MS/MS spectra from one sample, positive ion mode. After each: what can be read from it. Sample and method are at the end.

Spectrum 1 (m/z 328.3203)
193.1044 / 38; 251.1492 / 140; 252.1483 / 37; 259.1764 / 48; 285.1580 / 37; 308.3214 / 52; 309.3359 / 172; 310.3098 / 999 <C20H40NO+>; 311.2954 / 749 <C20H39O2+>; 312.3015 / 121; 326.1621 / 36
Annotation: Ion formula C20H42NO2+; adduct and structure open. Confidence 0.99. It comes off at 8.2 min.

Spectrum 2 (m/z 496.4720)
173.0860 / 38; 211.2003 / 38; 212.2059 / 32; 219.2142 / 34; 226.2319 / 74; 232.0613 / 53; 240.2300 / 34; 254.2465 / 999 <C16H32NO+>; 255.2537 / 81; 256.2494 / 38; 268.2811 / 64; 272.2585 / 159 <C16H34NO2+>; 309.1020 / 37; 337.1703 / 50; 340.3176 / 48; 352.2618 / 40; 392.3887 / 54 <C26H50NO+>; 422.4674 / 106; 443.3527 / 31; 470.2931 / 32; 474.1166 / 41; 480.4547 / 59; 493.4570 / 57; 494.4717 / 137; 494.5598 / 81
Annotation: Ion formula C31H62NO3+; adduct and structure open. Confidence 0.91. It comes off at 10.9 min.

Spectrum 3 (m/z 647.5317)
195.1734 / 71 <C13H23O+>; 237.2147 / 180; 265.1331 / 60; 265.2438 / 70; 279.1389 / 62; 306.2782 / 121 <C20H36NO+>; 333.2864 / 267 <C19H38N2NaO+>; 350.2575 / 74; 351.3021 / 273; 352.2829 / 652; 367.2959 / 59 <C21H39N2O3+>; 369.3094 / 401; 370.3113 / 63; 377.3108 / 113; 378.2946 / 85; 379.3302 / 82; 383.3502 / 85 <C24H47O3+>; 387.3225 / 160; 391.2797 / 104 <C22H40NaO4+>; 397.3441 / 113 <C26H46NaO+>; 438.2790 / 109; 459.2694 / 61; 491.4297 / 63; 531.4331 / 71; 531.4622 / 69; 533.4600 / 223; 534.4368 / 74; 559.5665 / 74; 608.5319 / 58; 628.4851 / 74; 630.5106 / 212; 631.5115 / 61; 644.4304 / 81; 644.5999 / 95; 645.5456 / 208; 647.5312 / 999 <C37H72N2NaO5+ precursor>
Annotation: Ion C37H72N2NaO5+, likely [M+Na]+ of C37H72N2O5; structure open. Another ion of the same compound would help confirm this. Confidence 0.90. It comes off at 11.3 min.

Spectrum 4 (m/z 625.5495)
237.2232 / 131; 254.2438 / 54; 279.0778 / 32; 305.2548 / 49; 307.1504 / 30; 308.2935 / 133 <C20H38NO+>; 309.2946 / 36; 323.2685 / 130 <C19H35N2O2+>; 324.2597 / 57; 331.2767 / 32; 333.2875 / 212; 334.3023 / 36; 341.2797 / 73 <C19H37N2O3+>; 342.2881 / 44; 349.2883 / 54; 351.2994 / 511 <C21H39N2O2+>; 352.2921 / 197; 353.2916 / 47; 354.2954 / 45; 359.2978 / 36; 363.1687 / 42; 367.2975 / 46; 369.3078 / 408; 370.3127 / 97; 371.3264 / 999 <C21H43N2O3+>; 372.3274 / 249; 378.3071 / 52; 387.3135 / 71; 388.3210 / 35; 395.3214 / 58; 397.3058 / 37; 397.3393 / 64; 398.3480 / 39; 607.5382 / 57 <C37H71N2O4+>; 623.4122 / 110; 623.5333 / 74
Annotation: Ion C37H73N2O5+, likely [M+H]+ of C37H72N2O5; structure open. Likely class: Carboxylic acids and derivatives. Confidence 0.93. It comes off at 10.0 min.
Possible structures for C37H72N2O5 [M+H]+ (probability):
  14% CCCCCCCCCCCCCCCC(=O)OC(CCCCCCCCCCCCC)CC(=O)NC(CCCN)C(=O)O
  4% CCCCCCCCCCCCCCCC(=O)OC(CCCCCCCC)CCCCCCC(=O)NC(CCCN)C(=O)O
  82% something else

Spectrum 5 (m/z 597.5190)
237.2179 / 214; 238.2223 / 99; 254.2499 / 92; 280.2623 / 142 <C18H34NO+>; 281.2540 / 78; 286.1285 / 83; 300.2867 / 77; 305.2549 / 300; 305.2915 / 184; 306.2935 / 106; 323.2702 / 275 <C19H35N2O2+>; 323.3050 / 92 <C20H39N2O+>; 323.3826 / 74; 324.2567 / 146 <C22H32N2+•>; 326.1448 / 93; 333.2868 / 489; 335.2957 / 122 <C22H39O2+>; 341.2784 / 127 <C19H37N2O3+>; 343.2970 / 253; 345.3037 / 98; 351.2986 / 999 <C21H39N2O2+>; 352.2860 / 789 <C21H38NO3+>; 353.2920 / 267; 369.3134 / 903; 370.3057 / 308; 371.3222 / 146; 387.3196 / 377 <C21H43N2O4+>; 388.3217 / 99; 392.2896 / 98; 454.2161 / 118; 578.4896 / 81; 594.5167 / 75; 594.5942 / 81; 595.4559 / 78; 595.6051 / 76; 597.5187 / 265 <C35H69N2O5+ precursor>
Annotation: Ion C35H69N2O5+, likely [M+H]+ of C35H68N2O5; structure open. Confidence 0.93. It comes off at 10.3 min.

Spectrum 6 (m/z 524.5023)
224.2371 / 31; 254.2479 / 65 <C16H32NO+>; 268.2632 / 237 <C17H34NO+>; 269.2664 / 40; 282.2776 / 999 <C18H36NO+>; 283.2822 / 162; 300.2876 / 144; 522.4996 / 48; 522.6008 / 47
Annotation: Ion formula C33H66NO3+; adduct and structure open. Confidence 0.99. It comes off at 11.6 min.

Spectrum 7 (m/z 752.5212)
189.1241 / 47; 198.9777 / 45; 219.1720 / 40; 239.2383 / 125; 261.2222 / 40 <C18H29O+>; 287.2352 / 84; 302.2131 / 40; 317.2017 / 44; 330.2777 / 78 <C22H36NO+>; 331.1294 / 44 <C15H24O6P+>; 332.2858 / 49; 361.2689 / 139; 413.2684 / 39; 429.2816 / 40; 449.3465 / 50; 460.8259 / 58; 497.2374 / 75; 551.4936 / 40; 611.5035 / 999 <C40H67O4+>; 612.5065 / 415; 613.5135 / 132; 658.3552 / 46; 679.5621 / 54; 685.5078 / 104; 695.5245 / 55; 711.5226 / 84; 711.6728 / 56; 712.5311 / 114; 713.5320 / 62; 717.4059 / 47; 720.9224 / 53; 726.1446 / 44; 728.4750 / 44; 730.4152 / 39; 749.6083 / 59; 750.6388 / 40
Annotation: PE 37:5, C42H74NO8P, [M+H]+; phosphatidylethanolamine by its class-specific fragments. It comes off at 12.1 min.

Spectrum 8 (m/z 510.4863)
254.2473 / 999 <C16H32NO+>; 255.2503 / 147; 272.2549 / 91; 282.2789 / 309 <C18H36NO+>; 283.2621 / 31; 283.2872 / 34; 300.2907 / 55 <C18H38NO2+>
Annotation: Ion C32H64NO3+, likely [M+H]+ of C32H63NO3; structure open. Confidence 0.98. It comes off at 11.2 min.
Possible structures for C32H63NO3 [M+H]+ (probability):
  19% 2-(hexadecanoylamino)ethyl tetradecanoate, CCCCCCCCCCCCCCCC(=O)NCCOC(=O)CCCCCCCCCCCCC
  8% CCCCCCCCCCCCCCCC(=O)OCCNC(=O)CCCCCCCCCCCCC (in silico)
  4% N-(2-hydroxyethyl)-N-tetradecanoylhexadecanamide, CCCCCCCCCCCCCCCC(=O)N(CCO)C(=O)CCCCCCCCCCCCC
  69% something else

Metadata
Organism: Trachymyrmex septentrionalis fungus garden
Mass spectrometer: maXis
Sample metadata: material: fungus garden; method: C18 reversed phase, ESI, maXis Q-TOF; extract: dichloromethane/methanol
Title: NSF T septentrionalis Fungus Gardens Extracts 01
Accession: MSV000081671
